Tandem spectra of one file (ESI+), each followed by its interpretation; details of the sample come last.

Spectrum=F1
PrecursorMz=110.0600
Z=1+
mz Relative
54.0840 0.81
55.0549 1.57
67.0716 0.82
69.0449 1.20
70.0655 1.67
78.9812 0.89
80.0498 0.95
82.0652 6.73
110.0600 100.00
Ion C6H8NO+, likely [M+H]+ of C6H7NO; structure open. Estimated probability 0.97. RT 325 s.
Fragment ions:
  110.0600 = precursor
  82.0652 = C5H8N+ (CO lost)
  80.0498 = C5H6N+ (CH2O lost)
  55.0549 = C4H7+ (C2HNO lost)
Ranked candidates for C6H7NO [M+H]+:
  Cn1cccc1C=O 0.20
  6-Methyl-3-hydroxypyridine, Cc1ccc(O)cn1 0.05
  not listed 0.75

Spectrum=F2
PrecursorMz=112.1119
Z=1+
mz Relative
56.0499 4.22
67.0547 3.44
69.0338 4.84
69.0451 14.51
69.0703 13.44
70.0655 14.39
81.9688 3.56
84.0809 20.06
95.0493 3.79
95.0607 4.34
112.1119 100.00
Composition C7H14N+; not identified further. Estimated probability 1.00. RT 328 s.
Fragment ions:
  112.1119 = precursor
  84.0809 = C5H10N+ (C2H4 lost)
  70.0655 = C4H8N+ (C3H6 lost)
  69.0703 = C5H9+ (C2H5N lost)
  67.0547 = C5H7+ (C2H7N lost)
  56.0499 = C3H6N+ (C4H8 lost)

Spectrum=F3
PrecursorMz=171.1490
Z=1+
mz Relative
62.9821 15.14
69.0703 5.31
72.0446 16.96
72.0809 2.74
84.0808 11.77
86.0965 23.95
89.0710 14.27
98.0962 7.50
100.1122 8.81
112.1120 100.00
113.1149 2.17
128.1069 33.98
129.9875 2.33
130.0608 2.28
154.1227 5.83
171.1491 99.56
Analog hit: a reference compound | CCNCCCCCNC(C)=O | [M+H]+ | delta -2.0157 | -H2. 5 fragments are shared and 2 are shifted. Formula C9H18N2O, [M+H]+. Likely change: two fewer hydrogens (one more ring or double bond). Treat the relationship as a lead only. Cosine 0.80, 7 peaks. RT 287 s.
Fragment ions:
  171.1491 = precursor
  128.1069 = C7H14NO+ (C2H5N lost)
  112.1120 = C7H14N+ (C2H5NO lost)
  86.0965 = C5H12N+ (C4H7NO lost)
  84.0808 = C5H10N+ (C4H9NO lost)
  72.0446 = C3H6NO+ (C6H13N lost)
  69.0703 = C5H9+

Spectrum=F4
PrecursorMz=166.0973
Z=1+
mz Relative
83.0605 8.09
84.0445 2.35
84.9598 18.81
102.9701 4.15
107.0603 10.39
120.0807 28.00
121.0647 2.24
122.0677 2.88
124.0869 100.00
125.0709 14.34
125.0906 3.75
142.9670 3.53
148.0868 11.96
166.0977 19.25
Ion C8H12N3O+, likely [M+H]+ of C8H11N3O; structure open. Estimated probability 0.85. RT 358 s.
Fragment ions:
  166.0977 = precursor
  148.0868 = C8H10N3+ (H2O lost)
  125.0709 = C6H9N2O+ (C2H3N lost)
  124.0869 = C6H10N3+ (C2H2O lost)
  107.0603 = C6H7N2+ (C2H5NO lost)
  83.0605 = C4H7N2+ (C4H5NO lost)

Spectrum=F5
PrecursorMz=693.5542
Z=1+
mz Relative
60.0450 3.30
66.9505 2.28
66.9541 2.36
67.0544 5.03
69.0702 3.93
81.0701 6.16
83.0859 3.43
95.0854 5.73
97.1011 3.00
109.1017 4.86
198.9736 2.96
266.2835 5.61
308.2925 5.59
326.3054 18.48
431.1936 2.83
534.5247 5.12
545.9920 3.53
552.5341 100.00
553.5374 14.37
Ion C37H78N2O7P+, likely [M+H]+ of C37H77N2O7P; structure open. Likely class: Organic phosphoric acids and derivatives. Estimated probability 0.96. RT 358 s.
Fragment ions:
  552.5341 = C35H70NO3+
  534.5247 = C35H68NO2+
  326.3054 = C20H40NO2+
  266.2835 = C18H36N+
  109.1017 = C8H13+
  95.0854 = C7H11+
  81.0701 = C6H9+
  67.0544 = C5H7+

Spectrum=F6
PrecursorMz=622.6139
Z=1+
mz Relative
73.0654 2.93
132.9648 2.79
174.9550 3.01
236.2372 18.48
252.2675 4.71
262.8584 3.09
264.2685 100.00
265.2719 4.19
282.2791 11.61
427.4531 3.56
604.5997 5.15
Lipid: Cer 18:1;O2/22:0 (C40H79NO3, [M+H]+). RT 235 s.
Fragment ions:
  282.2791 = C18H36NO+
  264.2685 = C18H34N+
  252.2675 = C17H34N+
  236.2372 = C16H30N+

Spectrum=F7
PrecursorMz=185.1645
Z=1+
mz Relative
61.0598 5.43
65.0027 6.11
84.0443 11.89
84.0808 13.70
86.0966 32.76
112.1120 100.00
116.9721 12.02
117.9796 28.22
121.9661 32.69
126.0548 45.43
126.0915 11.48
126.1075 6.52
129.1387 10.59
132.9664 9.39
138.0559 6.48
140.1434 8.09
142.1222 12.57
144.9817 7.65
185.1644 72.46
Composition C10H21N2O+; not identified further. Estimated probability 0.99. RT 205 s.
Fragment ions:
  185.1644 = precursor
  142.1222 = C8H16NO+ (C2H5N lost)
  140.1434 = C9H18N+ (CH3NO lost)
  129.1387 = C7H17N2+ (C3H4O lost)
  126.0915 = C7H12NO+ (C3H9N lost)
  112.1120 = C7H14N+ (C3H7NO lost)
  86.0966 = C5H12N+ (C5H9NO lost)
  84.0808 = C5H10N+
  84.0443 = C4H6NO+
  65.0027 = C4HO+

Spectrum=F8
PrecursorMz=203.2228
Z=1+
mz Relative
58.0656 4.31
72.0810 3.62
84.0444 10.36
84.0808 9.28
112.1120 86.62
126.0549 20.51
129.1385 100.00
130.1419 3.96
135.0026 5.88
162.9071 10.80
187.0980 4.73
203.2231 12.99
Putatively Spermine (C10H26N4, [M+H]+): NCCCNCCCCNCCCN. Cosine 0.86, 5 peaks. RT 359 s.
Fragment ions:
  203.2231 = precursor
  129.1385 = C7H17N2+ from *CCCCNCCCN
  84.0808 = C5H10N+
  72.0810 = C4H10N+
  58.0656 = C3H8N+

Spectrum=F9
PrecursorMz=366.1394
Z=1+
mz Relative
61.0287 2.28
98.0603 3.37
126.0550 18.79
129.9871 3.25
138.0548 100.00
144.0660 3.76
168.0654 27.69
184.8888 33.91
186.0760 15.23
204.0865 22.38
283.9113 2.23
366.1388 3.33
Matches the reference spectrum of Gal.beta.1-4GlcNAc. Formula C14H25NO11, ion [M+H-H2O]+, structure CC(=O)NC1C(O)OC(CO)C(OC2OC(CO)C(O)C(O)C2O)C1O. The spectrum does not separate it from Glycan Lacto-N-biose (CC(=O)NC1C(O)OC(CO)C(O)C1OC1OC(CO)C(O)C(O)C1O). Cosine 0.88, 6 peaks. RT 351 s.
Fragment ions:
  366.1388 = precursor
  204.0865 = C8H14NO5+
  186.0760 = C8H12NO4+
  168.0654 = C8H10NO3+
  144.0660 = C6H10NO3+
  138.0548 = C7H8NO2+
  126.0550 = C6H8NO2+

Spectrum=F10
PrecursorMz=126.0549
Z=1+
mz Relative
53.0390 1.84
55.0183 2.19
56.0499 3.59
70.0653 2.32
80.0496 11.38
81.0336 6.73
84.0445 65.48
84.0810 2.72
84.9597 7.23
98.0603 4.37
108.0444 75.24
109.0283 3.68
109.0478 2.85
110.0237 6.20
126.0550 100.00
Composition C6H8NO2+; not identified further. Estimated probability 1.00. RT 155 s.
Fragment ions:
  126.0550 = precursor
  110.0237 = C5H4NO2+ (CH4 lost)
  109.0283 = C6H5O2+ (NH3 lost)
  108.0444 = C6H6NO+ (H2O lost)
  98.0603 = C5H8NO+ (CO lost)
  84.0445 = C4H6NO+ (C2H2O lost)
  81.0336 = C5H5O+ (CH3NO lost)
  80.0496 = C5H6N+ (CH2O2 lost)
  56.0499 = C3H6N+ (C3H2O2 lost)

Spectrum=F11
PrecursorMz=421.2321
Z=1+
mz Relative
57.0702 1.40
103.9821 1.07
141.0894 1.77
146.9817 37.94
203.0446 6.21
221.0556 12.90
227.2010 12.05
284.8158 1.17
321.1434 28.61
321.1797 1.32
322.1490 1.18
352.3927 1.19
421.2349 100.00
Ion C18H39NaO7P+, likely [M+Na]+ of C18H39O7P; structure open. Estimated probability 0.99. RT 153 s.
Fragment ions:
  421.2349 = precursor
  321.1434 = C12H27NaO6P+
  227.2010 = C14H27O2+
  221.0556 = C6H15NaO5P+
  203.0446 = C6H13NaO4P+
  146.9817 = C2H5NaO4P+
  141.0894 = C6H14NaO2+

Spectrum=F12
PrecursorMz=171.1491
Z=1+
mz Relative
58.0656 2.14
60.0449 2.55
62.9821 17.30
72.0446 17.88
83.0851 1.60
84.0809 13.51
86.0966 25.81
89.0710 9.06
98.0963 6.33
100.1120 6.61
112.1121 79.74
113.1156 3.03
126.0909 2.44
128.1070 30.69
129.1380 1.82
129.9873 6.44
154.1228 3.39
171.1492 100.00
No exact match. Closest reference: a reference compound, CCNCCCCCNC(C)=O ([M+H]+ 173.1648), shifted by -2.0157 (-H2). 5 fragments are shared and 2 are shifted. So [M+H]+ of C9H18N2O. Reads as two fewer hydrogens (one more ring or double bond). The link is tentative. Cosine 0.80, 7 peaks. RT 256 s.
Fragment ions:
  171.1492 = precursor
  129.1380 = C7H17N2+ (C2H2O lost)
  128.1070 = C7H14NO+ (C2H5N lost)
  126.0909 = C7H12NO+ (C2H7N lost)
  112.1121 = C7H14N+ (C2H5NO lost)
  86.0966 = C5H12N+ (C4H7NO lost)
  84.0809 = C5H10N+ (C4H9NO lost)
  72.0446 = C3H6NO+ (C6H13N lost)
  60.0449 = C2H6NO+

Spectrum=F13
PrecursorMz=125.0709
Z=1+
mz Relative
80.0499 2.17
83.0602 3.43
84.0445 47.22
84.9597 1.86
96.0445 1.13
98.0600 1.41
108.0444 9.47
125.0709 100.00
Composition C6H9N2O+; not identified further. Estimated probability 1.00. RT 352 s.
Fragment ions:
  125.0709 = precursor
  108.0444 = C6H6NO+ (NH3 lost)
  84.0445 = C4H6NO+ (C2H3N lost)
  83.0602 = C4H7N2+ (C2H2O lost)
  80.0499 = C5H6N+ (CH3NO lost)

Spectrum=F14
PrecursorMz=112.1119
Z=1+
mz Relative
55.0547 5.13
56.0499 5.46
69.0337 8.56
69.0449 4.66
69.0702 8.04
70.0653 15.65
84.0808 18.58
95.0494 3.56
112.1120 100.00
Composition C7H14N+; not identified further. Estimated probability 1.00. RT 293 s.
Fragment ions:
  112.1120 = precursor
  84.0808 = C5H10N+ (C2H4 lost)
  70.0653 = C4H8N+ (C3H6 lost)
  69.0702 = C5H9+ (C2H5N lost)
  56.0499 = C3H6N+ (C4H8 lost)
  55.0547 = C4H7+ (C3H7N lost)

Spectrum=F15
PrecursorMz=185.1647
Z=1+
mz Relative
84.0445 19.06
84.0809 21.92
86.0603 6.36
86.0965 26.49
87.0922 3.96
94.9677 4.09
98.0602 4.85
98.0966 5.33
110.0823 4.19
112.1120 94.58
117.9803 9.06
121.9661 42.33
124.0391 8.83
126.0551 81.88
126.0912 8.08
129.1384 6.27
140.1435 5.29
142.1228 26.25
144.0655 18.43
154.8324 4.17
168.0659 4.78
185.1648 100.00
Composition C10H21N2O+; not identified further. Estimated probability 0.99. RT 282 s.
Fragment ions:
  185.1648 = precursor
  142.1228 = C8H16NO+ (C2H5N lost)
  140.1435 = C9H18N+ (CH3NO lost)
  129.1384 = C7H17N2+ (C3H4O lost)
  126.0912 = C7H12NO+ (C3H9N lost)
  112.1120 = C7H14N+ (C3H7NO lost)
  98.0966 = C6H12N+ (C4H9NO lost)
  98.0602 = C5H8NO+ (C5H13N lost)
  87.0922 = C4H11N2+ (C6H10O lost)
  86.0965 = C5H12N+ (C5H9NO lost)
  86.0603 = C4H8NO+ (C6H13N lost)
  84.0809 = C5H10N+
  84.0445 = C4H6NO+

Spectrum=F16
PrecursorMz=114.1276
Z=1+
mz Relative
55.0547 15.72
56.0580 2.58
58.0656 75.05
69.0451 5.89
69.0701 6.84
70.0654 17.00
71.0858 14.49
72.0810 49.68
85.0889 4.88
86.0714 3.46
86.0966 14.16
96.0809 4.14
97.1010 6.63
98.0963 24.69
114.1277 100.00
Composition C7H16N+; not identified further. Estimated probability 0.98. RT 308 s.
Fragment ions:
  114.1277 = precursor
  98.0963 = C6H12N+ (CH4 lost)
  97.1010 = C7H13+ (NH3 lost)
  86.0966 = C5H12N+ (C2H4 lost)
  72.0810 = C4H10N+ (C3H6 lost)
  71.0858 = C5H11+ (C2H5N lost)
  70.0654 = C4H8N+ (C3H8 lost)
  69.0701 = C5H9+ (C2H7N lost)
  58.0656 = C3H8N+ (C4H8 lost)
  55.0547 = C4H7+ (C3H9N lost)

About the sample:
Acquired on: Q Exactive
Study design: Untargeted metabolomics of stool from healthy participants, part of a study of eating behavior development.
Run type: blank
Method: C18 RP-UHPLC, Q Exactive, positive mode
Title: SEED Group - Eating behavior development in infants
